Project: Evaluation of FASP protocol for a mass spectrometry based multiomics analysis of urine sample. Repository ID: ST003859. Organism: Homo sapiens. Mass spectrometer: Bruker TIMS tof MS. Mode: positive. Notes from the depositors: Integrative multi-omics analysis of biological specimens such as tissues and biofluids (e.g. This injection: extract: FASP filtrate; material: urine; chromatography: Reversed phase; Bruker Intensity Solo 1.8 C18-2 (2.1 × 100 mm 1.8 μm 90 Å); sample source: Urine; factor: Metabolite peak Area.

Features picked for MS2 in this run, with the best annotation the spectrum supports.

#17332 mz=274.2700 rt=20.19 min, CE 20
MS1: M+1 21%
42.033  156 <C2H4N+>
43.018  143 <C2H3O+>
43.053  465 <C3H7+>
44.051  166
58.065  61 <C3H8N+>
70.064  215 <C4H8N+>
80.926  23
87.911  23
126.073  23
164.088  23
229.103  23
256.255  130
274.270  999 <precursor>
What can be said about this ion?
Ion formula C16H36NO2+; adduct and structure open.
Chance of each structure: Lauryldiethanolamine, CCCCCCCCCCCCN(CCO)CCO as [M+H]+ 10%; Palmitic acid, CCCCCCCCCCCCCCCC(=O)O as [M+NH4]+ 6%; something else 84%

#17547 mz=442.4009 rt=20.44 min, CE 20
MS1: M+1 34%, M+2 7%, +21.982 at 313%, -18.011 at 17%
43.054  187 <C3H7+>
57.069  130 <C4H9+>
75.024  125
158.133  183
176.144  262 <C12H18N+>
266.281  54 <C18H36N+>
424.391  999 <C30H50N+ (H2O lost)>
425.394  380
442.402  135 <precursor>
Identity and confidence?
Best formula C30H51NO as [M+H]+; not identified further.

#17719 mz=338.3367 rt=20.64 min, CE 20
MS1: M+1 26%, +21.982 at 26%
41.038  406 <C3H5+>
42.033  144 <C2H4N+>
43.054  126 <C3H7+>
44.012  223 <CH2NO+>
55.017  231 <C3H3O+>
55.054  946 <C4H7+>
57.033  144 <C3H5O+>
57.069  999 <C4H9+>
69.068  275 <C5H9+>
71.086  157 <C5H11+>
74.060  142 <C3H8NO+>
85.100  150 <C6H13+>
97.101  129 <C7H13+>
128.105  136 <C7H14NO+>
135.000  163
165.068  126
304.303  150
338.338  422 <precursor>
Best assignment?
Ion C22H44NO+, likely [M+H]+ of C22H43NO; structure open.

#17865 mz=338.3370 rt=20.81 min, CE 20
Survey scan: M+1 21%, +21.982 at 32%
41.038  352 <C3H5+>
43.054  551 <C3H7+>
44.013  214 <CH2NO+>
55.017  144 <C3H3O+>
55.054  579 <C4H7+>
57.069  999 <C4H9+>
67.054  102 <C5H7+>
69.068  383 <C5H9+>
81.069  230 <C6H9+>
111.114  147
114.090  103 <C6H12NO+>
121.100  95 <C9H13+>
125.094  121 <C8H13O+>
135.113  146
139.110  131 <C9H15O+>
303.302  293 <C22H39+ (H2O + NH3 lost)>
321.311  338 <C22H41O+ (NH3 lost)>
338.338  484 <precursor>
What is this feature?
Ion C22H44NO+, likely [M+H]+ of C22H43NO; structure open.

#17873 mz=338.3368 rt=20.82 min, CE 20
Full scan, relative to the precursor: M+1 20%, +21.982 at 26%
41.038  245 <C3H5+>
43.017  113 <C2H3O+>
43.054  604 <C3H7+>
55.054  809 <C4H7+>
57.069  999 <C4H9+>
58.072  111
67.053  210 <C5H7+>
69.069  276 <C5H9+>
71.084  163 <C5H11+>
83.084  294 <C6H11+>
93.067  105
97.099  163
128.107  104 <C7H14NO+>
156.135  94
282.274  96
303.294  108
321.310  313 <C22H41O+ (NH3 lost)>
338.338  471 <precursor>
What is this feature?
Ion C22H44NO+, likely [M+H]+ of C22H43NO; structure open.

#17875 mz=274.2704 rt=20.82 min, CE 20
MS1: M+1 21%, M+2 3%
41.038  259 <C3H5+>
43.054  403 <C3H7+>
51.918  33
57.069  159 <C4H9+>
68.886  33
88.075  318
106.081  200
186.840  33
212.116  33
249.289  33
258.323  33
274.271  999 <precursor>
Which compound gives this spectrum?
Ion formula C16H36NO2+; adduct and structure open.

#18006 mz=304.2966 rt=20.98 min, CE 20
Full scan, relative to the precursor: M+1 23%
55.054  168 <C4H7+>
58.064  712 <C3H8N+>
91.055  340 <C7H7+>
116.048  221
191.067  111
201.038  139
212.233  180
243.894  37
304.295  999 <precursor>
What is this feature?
Benzododecinium, CCCCCCCCCCCC[N+](C)(C)Cc1ccccc1 or a close isomer (C21H38N, [M]+).
Chance of each structure for C21H38N [M]+: Benzododecinium, CCCCCCCCCCCC[N+](C)(C)Cc1ccccc1 90%; something else 10%

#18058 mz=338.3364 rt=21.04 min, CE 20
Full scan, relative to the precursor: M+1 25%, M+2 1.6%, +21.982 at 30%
41.038  121 <C3H5+>
43.017  216 <C2H3O+>
43.054  473 <C3H7+>
44.011  191 <CH2NO+>
45.015  166
55.017  141 <C3H3O+>
55.053  397 <C4H7+>
57.069  999 <C4H9+>
69.070  136 <C5H9+>
71.091  181
83.084  121 <C6H11+>
95.084  248 <C7H11+>
135.115  154 <C10H15+>
149.135  126
247.238  161
303.301  342 <C22H39+ (H2O + NH3 lost)>
321.313  250 <C22H41O+ (NH3 lost)>
338.337  362 <precursor>
Identity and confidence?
Ion C22H44NO+, likely [M+H]+ of C22H43NO; structure open.

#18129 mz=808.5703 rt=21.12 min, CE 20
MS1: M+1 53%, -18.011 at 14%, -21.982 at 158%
87.103  53
146.979  610
163.107  49 <C9H16NaO+>
184.071  999
185.074  53
601.509  106
603.523  160
605.541  114
623.495  160
625.508  89
625.565  63
626.578  62
627.580  65 <C39H80O3P+>
747.477  65
749.495  69
750.562  53
806.554  552
808.571  633 <precursor>
What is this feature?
Ion formula C44H84NNaO8P+; adduct and structure open. Likely class: Glycerophospholipids. This ion alone may not settle the call.

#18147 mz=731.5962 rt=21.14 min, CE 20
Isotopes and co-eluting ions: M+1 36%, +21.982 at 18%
55.053  52 <C4H7+>
60.080  84 <C3H10N+>
69.069  81 <C5H9+>
109.100  66 <C8H13+>
122.033  42
124.997  60 <C4HN2O3+>
133.084  50
184.071  999 <C5H15NO4P+>
184.091  52
185.073  82
186.076  43
247.147  44
394.038  49
395.455  43 <C28H59+>
470.258  49
619.522  46
713.588  46 <C41H82N2O5P+ (H2O lost)>
731.594  218 <precursor>
What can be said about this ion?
Ion formula C41H84N2O6P+; adduct and structure open. Likely class: Sphingolipids.

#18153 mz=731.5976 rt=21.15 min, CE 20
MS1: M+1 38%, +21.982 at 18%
135.115  48 <C10H15+>
140.899  50
184.071  999 <C5H15NO4P+>
272.071  40
568.392  50
729.577  76
731.595  144 <precursor>
What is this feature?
Level 3: SM 36:1;O2 | C41H83N2O6P | [M+H]+.

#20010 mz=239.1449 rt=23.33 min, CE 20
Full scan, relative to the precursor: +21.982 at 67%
45.033  999 <C2H5O+>
55.932  111
89.058  164 <C4H9O2+>
98.951  46
Best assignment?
Ion C10H23O6+, likely [M+H]+ of C10H22O6; structure open.
Chance of each structure for C10H22O6 [M+H]+: pentaethylene glycol, OCCOCCOCCOCCOCCO 30%; something else 70%

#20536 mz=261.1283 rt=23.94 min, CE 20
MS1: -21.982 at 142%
43.053  999 <C3H7+>
69.069  682 <C5H9+>
92.875  150
103.984  183
105.904  150
210.989  150
233.794  150
243.899  150
245.773  150
252.775  150
Best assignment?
Ion C10H22NaO6+, likely [M+Na]+ of C10H22O6; structure open. This ion alone may not settle the call.

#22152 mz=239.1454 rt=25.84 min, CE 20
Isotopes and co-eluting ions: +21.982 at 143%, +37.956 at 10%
45.034  999 <C2H5O+>
55.933  145
89.058  131 <C4H9O2+>
107.948  114
Annotation?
Ion C10H23O6+, likely [M+H]+ of C10H22O6; structure open.
Chance of each structure for C10H22O6 [M+H]+: pentaethylene glycol, OCCOCCOCCOCCOCCO 30%; something else 70%
